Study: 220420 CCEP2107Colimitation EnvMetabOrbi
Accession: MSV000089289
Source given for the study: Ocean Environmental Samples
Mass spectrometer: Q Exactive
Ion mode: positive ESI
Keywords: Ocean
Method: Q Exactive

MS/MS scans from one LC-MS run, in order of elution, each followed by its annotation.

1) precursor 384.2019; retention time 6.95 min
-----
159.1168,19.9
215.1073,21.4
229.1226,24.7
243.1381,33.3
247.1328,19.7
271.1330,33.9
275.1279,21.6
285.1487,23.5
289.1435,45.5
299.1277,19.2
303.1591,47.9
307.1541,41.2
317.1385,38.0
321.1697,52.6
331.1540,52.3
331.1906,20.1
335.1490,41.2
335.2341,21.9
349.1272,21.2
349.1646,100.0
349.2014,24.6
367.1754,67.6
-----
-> C19H30NO7+; most likely C19H26O7 as [M+NH4]+. No structure assigned.
Peaks:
  367.1754 C19H27O7+
  349.1646 C19H25O6+
  335.1490 C18H23O6+
  331.1540 C19H23O5+
  321.1697 C18H25O5+
  317.1385 C18H21O5+
  307.1541 C17H23O5+
  303.1591 C18H23O4+
  299.1277 C18H19O4+
  289.1435 C17H21O4+
  285.1487 C18H21O3+
  275.1279 C16H19O4+
  271.1330 C17H19O3+
  247.1328 C15H19O3+
  243.1381 C16H19O2+
  159.1168 C12H15+

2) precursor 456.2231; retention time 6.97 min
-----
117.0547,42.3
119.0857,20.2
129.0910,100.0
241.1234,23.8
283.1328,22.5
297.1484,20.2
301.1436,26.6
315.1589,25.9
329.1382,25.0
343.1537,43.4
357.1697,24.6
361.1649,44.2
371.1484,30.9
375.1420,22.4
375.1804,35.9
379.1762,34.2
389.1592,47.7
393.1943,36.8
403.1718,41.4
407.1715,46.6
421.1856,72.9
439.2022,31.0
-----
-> C22H34NO9+; most likely C22H30O9 as [M+NH4]+. No structure assigned.
Peaks:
  421.1856 C22H29O8+
  407.1715 C21H27O8+
  389.1592 C21H25O7+
  379.1762 C20H27O7+
  375.1804 C21H27O6+
  371.1484 C21H23O6+
  361.1649 C20H25O6+
  357.1697 C21H25O5+
  343.1537 C20H23O5+
  329.1382 C19H21O5+
  315.1589 C19H23O4+
  297.1484 C19H21O3+
  241.1234 C16H17O2+
  129.0910 C7H13O2+
  119.0857 C9H11+
  117.0547 C5H9O3+

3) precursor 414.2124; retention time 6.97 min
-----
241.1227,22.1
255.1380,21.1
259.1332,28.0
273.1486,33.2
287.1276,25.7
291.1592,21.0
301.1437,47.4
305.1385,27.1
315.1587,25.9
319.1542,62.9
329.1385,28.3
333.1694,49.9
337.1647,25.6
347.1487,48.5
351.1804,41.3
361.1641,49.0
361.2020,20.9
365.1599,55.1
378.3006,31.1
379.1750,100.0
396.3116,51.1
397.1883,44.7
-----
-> C20H32NO8+; most likely C20H28O8 as [M+NH4]+. No structure assigned.
Peaks:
  379.1750 C20H27O7+
  365.1599 C19H25O7+
  361.1641 C20H25O6+
  351.1804 C19H27O6+
  347.1487 C19H23O6+
  337.1647 C18H25O6+
  333.1694 C19H25O5+
  329.1385 C19H21O5+
  319.1542 C18H23O5+
  315.1587 C19H23O4+
  305.1385 C17H21O5+
  301.1437 C18H21O4+
  291.1592 C17H23O4+
  287.1276 C17H19O4+
  273.1486 C17H21O3+
  255.1380 C17H19O2+

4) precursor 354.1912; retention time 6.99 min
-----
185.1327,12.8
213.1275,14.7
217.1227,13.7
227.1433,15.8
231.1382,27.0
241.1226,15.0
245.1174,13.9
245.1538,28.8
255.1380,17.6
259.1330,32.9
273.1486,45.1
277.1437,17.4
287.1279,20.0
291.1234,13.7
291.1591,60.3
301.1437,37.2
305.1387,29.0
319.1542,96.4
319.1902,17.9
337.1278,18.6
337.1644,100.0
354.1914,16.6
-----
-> C18H28NO6+; most likely C18H24O6 as [M+NH4]+. No structure assigned.
Peaks:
  354.1914 C18H28NO6+ precursor
  337.1644 C18H25O6+
  319.1542 C18H23O5+
  305.1387 C17H21O5+
  301.1437 C18H21O4+
  291.1591 C17H23O4+
  291.1234 C16H19O5+
  287.1279 C17H19O4+
  277.1437 C16H21O4+
  273.1486 C17H21O3+
  259.1330 C16H19O3+
  255.1380 C17H19O2+
  245.1538 C16H21O2+
  245.1174 C15H17O3+
  241.1226 C16H17O2+
  231.1382 C15H19O2+
  227.1433 C16H19O+
  217.1227 C14H17O2+
  213.1275 C15H17O+
  185.1327 C14H17+

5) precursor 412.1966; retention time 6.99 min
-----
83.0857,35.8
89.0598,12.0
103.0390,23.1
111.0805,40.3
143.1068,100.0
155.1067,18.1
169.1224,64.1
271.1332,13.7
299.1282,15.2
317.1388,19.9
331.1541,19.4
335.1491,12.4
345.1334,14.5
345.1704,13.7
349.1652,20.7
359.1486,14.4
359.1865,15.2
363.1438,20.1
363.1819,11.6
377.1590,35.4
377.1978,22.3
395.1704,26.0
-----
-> C20H30NO8+; most likely C20H26O8 as [M+NH4]+. No structure assigned.
Peaks:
  395.1704 C20H27O8+
  377.1590 C20H25O7+
  363.1438 C19H23O7+
  359.1486 C20H23O6+
  349.1652 C19H25O6+
  345.1334 C19H21O6+
  335.1491 C18H23O6+
  331.1541 C19H23O5+
  317.1388 C18H21O5+
  299.1282 C18H19O4+
  271.1332 C17H19O3+
  169.1224 C10H17O2+
  155.1067 C9H15O2+
  143.1068 C8H15O2+
  111.0805 C7H11O+
  103.0390 C4H7O3+
  89.0598 C4H9O2+
  83.0857 C6H11+

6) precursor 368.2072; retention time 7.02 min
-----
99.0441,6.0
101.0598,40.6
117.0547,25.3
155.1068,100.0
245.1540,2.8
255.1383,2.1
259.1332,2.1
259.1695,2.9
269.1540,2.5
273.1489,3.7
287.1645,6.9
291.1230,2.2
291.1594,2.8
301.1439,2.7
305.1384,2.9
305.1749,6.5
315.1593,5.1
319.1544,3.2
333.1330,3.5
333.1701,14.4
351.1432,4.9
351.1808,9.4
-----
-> C19H30NO6+; most likely C19H26O6 as [M+NH4]+. No structure assigned.
Peaks:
  351.1808 C19H27O6+
  333.1701 C19H25O5+
  315.1593 C19H23O4+
  305.1749 C18H25O4+
  287.1645 C18H23O3+
  155.1068 C9H15O2+
  117.0547 C5H9O3+
  101.0598 C5H9O2+
  99.0441 C5H7O2+

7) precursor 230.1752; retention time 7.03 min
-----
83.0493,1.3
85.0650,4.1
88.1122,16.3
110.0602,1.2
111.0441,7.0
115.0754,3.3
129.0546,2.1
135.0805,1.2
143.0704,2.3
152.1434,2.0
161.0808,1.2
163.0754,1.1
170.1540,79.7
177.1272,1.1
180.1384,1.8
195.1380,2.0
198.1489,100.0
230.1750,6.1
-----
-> C12H24NO3+; most likely C12H23NO3 as [M+H]+. No structure assigned. Likely class: Fatty Acyls.
Peaks:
  230.1750 C12H24NO3+ precursor
  198.1489 C11H20NO2+
  170.1540 C10H20NO+
  111.0441 C6H7O2+
  88.1122 C5H14N+
  85.0650 C5H9O+

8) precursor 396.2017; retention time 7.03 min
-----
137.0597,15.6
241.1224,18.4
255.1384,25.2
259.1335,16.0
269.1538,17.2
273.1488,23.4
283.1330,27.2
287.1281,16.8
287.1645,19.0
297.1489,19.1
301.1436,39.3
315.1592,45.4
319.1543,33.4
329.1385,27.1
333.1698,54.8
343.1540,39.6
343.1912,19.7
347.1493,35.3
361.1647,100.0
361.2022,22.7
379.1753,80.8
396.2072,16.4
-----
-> C20H30NO7+; most likely C20H26O7 as [M+NH4]+. No structure assigned.
Peaks:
  379.1753 C20H27O7+
  361.1647 C20H25O6+
  347.1493 C19H23O6+
  343.1540 C20H23O5+
  333.1698 C19H25O5+
  329.1385 C19H21O5+
  319.1543 C18H23O5+
  315.1592 C19H23O4+
  301.1436 C18H21O4+
  297.1489 C19H21O3+
  287.1645 C18H23O3+
  287.1281 C17H19O4+
  283.1330 C18H19O3+
  273.1488 C17H21O3+
  269.1538 C18H21O2+
  259.1335 C16H19O3+
  255.1384 C17H19O2+
  137.0597 C8H9O2+
